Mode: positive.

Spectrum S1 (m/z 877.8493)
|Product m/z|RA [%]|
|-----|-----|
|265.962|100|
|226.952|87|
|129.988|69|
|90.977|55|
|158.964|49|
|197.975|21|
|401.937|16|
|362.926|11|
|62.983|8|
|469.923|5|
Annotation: No annotation. Observed at 778 s.

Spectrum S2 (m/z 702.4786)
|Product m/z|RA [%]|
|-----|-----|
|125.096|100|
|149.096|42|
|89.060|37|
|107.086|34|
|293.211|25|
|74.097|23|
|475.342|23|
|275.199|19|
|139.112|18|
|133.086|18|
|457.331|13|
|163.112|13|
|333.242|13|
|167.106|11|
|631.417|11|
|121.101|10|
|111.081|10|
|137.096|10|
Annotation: The ion is C37H68NO11+. Class: Fatty Acyls. Observed at 705 s.
Annotated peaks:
  m/z 333.242 C21H33O3+
  m/z 293.211 C18H29O3+
  m/z 167.106 C10H15O2+
  m/z 163.112 C11H15O+
  m/z 149.096 C10H13O+
  m/z 139.112 C9H15O+
  m/z 137.096 C9H13O+
  m/z 125.096 C8H13O+
  m/z 121.101 C9H13+
  m/z 111.081 C7H11O+
  m/z 107.086 C8H11+

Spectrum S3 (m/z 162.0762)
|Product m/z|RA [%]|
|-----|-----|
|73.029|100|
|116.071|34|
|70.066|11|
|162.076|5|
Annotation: The ion is C6H12NO4+. Observed at 714 s.
Annotated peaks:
  m/z 162.076 precursor
  m/z 116.071 C5H10NO2+ loss of CH2O2
  m/z 73.029 C3H5O2+ loss of C3H7NO2
  m/z 70.066 C4H8N+ loss of C2H4O4

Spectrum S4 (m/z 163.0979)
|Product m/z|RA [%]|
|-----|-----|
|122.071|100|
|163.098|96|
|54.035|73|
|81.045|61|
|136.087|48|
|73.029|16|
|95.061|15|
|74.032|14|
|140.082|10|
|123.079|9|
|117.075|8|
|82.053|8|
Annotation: The ion is C8H11N4+. Observed at 705 s.
Annotated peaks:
  m/z 163.098 precursor
  m/z 136.087 C7H10N3+ loss of HCN
  m/z 122.071 C6H8N3+ loss of C2H3N
  m/z 95.061 C5H7N2+ loss of C3H4N2
  m/z 81.045 C4H5N2+ loss of C4H6N2
  m/z 54.035 C3H4N+ loss of C5H7N3

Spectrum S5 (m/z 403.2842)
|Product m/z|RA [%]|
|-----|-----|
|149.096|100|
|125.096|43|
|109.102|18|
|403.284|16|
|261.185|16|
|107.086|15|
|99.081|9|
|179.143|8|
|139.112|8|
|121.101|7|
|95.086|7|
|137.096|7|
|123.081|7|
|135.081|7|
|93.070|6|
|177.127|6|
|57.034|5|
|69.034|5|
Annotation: The ion is C25H39O4+. Observed at 689 s.
Annotated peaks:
  m/z 403.284 precursor
  m/z 261.185 C17H25O2+ loss of C8H14O2
  m/z 179.143 C12H19O+
  m/z 177.127 C12H17O+
  m/z 149.096 C10H13O+
  m/z 139.112 C9H15O+
  m/z 137.096 C9H13O+
  m/z 135.081 C9H11O+
  m/z 125.096 C8H13O+
  m/z 123.081 C8H11O+
  m/z 121.101 C9H13+
  m/z 109.102 C8H13+
  m/z 107.086 C8H11+
  m/z 99.081 C6H11O+
  m/z 95.086 C7H11+
  m/z 93.070 C7H9+
  m/z 69.034 C4H5O+
  m/z 57.034 C3H5O+

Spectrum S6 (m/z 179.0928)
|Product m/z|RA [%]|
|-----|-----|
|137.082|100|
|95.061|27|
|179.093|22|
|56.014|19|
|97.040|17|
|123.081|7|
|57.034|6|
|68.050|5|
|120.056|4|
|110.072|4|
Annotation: Tentative composition C8H11N4O+. Observed at 699 s.
Annotated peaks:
  m/z 179.093 precursor
  m/z 137.082 C6H9N4+ loss of C2H2O
  m/z 120.056 C6H6N3+ loss of C2H5NO
  m/z 110.072 C5H8N3+ loss of C3H3NO
  m/z 97.040 C4H5N2O+ loss of C4H6N2
  m/z 95.061 C5H7N2+ loss of C3H4N2O
  m/z 68.050 C4H6N+ loss of C4H5N3O
  m/z 57.034 C3H5O+ loss of C5H6N4
  m/z 56.014 C2H2NO+ loss of C6H9N3

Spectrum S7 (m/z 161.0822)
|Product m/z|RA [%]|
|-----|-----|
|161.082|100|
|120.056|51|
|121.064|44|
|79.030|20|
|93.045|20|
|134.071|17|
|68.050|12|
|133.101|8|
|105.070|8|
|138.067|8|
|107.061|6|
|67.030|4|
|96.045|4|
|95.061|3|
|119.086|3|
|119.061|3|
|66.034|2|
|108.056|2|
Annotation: The ion is C8H9N4+. Observed at 698 s.
Annotated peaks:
  m/z 161.082 precursor
  m/z 134.071 C7H8N3+ loss of HCN
  m/z 121.064 C6H7N3+•
  m/z 120.056 C6H6N3+ loss of C2H3N
  m/z 119.061 C7H7N2+ loss of CH2N2
  m/z 108.056 C5H6N3+ loss of C3H3N
  m/z 107.061 C6H7N2+ loss of C2H2N2
  m/z 95.061 C5H7N2+ loss of C3H2N2
  m/z 93.045 C5H5N2+ loss of C3H4N2
  m/z 79.030 C4H3N2+ loss of C4H6N2
  m/z 68.050 C4H6N+ loss of C4H3N3
  m/z 67.030 C3H3N2+ loss of C5H6N2
  m/z 66.034 C4H4N+ loss of C4H5N3

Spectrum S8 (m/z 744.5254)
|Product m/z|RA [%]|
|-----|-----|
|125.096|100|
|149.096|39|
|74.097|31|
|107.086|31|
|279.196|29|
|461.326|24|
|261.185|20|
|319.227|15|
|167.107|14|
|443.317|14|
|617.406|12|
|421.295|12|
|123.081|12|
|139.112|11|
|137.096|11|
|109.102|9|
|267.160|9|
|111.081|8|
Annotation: The ion is C40H74NO11+. Observed at 689 s.
Annotated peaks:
  m/z 421.295 C25H41O5+
  m/z 319.227 C20H31O3+
  m/z 279.196 C17H27O3+
  m/z 267.160 C15H23O4+
  m/z 261.185 C17H25O2+
  m/z 167.107 C10H15O2+
  m/z 149.096 C10H13O+
  m/z 139.112 C9H15O+
  m/z 137.096 C9H13O+
  m/z 125.096 C8H13O+
  m/z 123.081 C8H11O+
  m/z 111.081 C7H11O+
  m/z 109.102 C8H13+
  m/z 107.086 C8H11+

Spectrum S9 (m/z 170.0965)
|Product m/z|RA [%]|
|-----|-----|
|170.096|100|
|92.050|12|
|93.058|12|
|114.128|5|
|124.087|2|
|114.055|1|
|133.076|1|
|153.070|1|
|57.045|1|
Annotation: The ion is C12H12N+. Class: Benzene and substituted derivatives. Observed at 725 s.
Annotated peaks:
  m/z 170.096 precursor
  m/z 153.070 C12H9+ loss of NH3
  m/z 93.058 C6H7N+•
  m/z 92.050 C6H6N+ loss of C6H6

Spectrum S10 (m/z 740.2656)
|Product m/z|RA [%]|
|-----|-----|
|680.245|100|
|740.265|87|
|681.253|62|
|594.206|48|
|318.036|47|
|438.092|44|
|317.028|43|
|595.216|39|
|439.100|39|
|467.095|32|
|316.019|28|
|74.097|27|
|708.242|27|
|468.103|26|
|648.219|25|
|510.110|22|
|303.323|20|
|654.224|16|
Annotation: No annotation. Observed at 757 s.

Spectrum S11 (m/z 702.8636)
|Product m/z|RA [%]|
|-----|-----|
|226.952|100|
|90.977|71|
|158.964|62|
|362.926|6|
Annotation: Not annotated. Observed at 833 s.

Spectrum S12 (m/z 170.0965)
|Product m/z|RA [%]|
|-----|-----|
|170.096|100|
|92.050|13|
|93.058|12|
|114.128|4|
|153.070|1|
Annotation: The ion is C12H12N+. Class: Benzene and substituted derivatives. Observed at 812 s.
Annotated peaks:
  m/z 170.096 precursor
  m/z 153.070 C12H9+ loss of NH3
  m/z 93.058 C6H7N+•
  m/z 92.050 C6H6N+ loss of C6H6

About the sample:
Mass spectrometer: Q Exactive HF
Preparation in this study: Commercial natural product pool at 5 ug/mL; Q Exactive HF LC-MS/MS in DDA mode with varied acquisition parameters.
Material: commercial natural products pool
Method: DDA, AGC target 5E5
Dose: 5 ug/mL
Title: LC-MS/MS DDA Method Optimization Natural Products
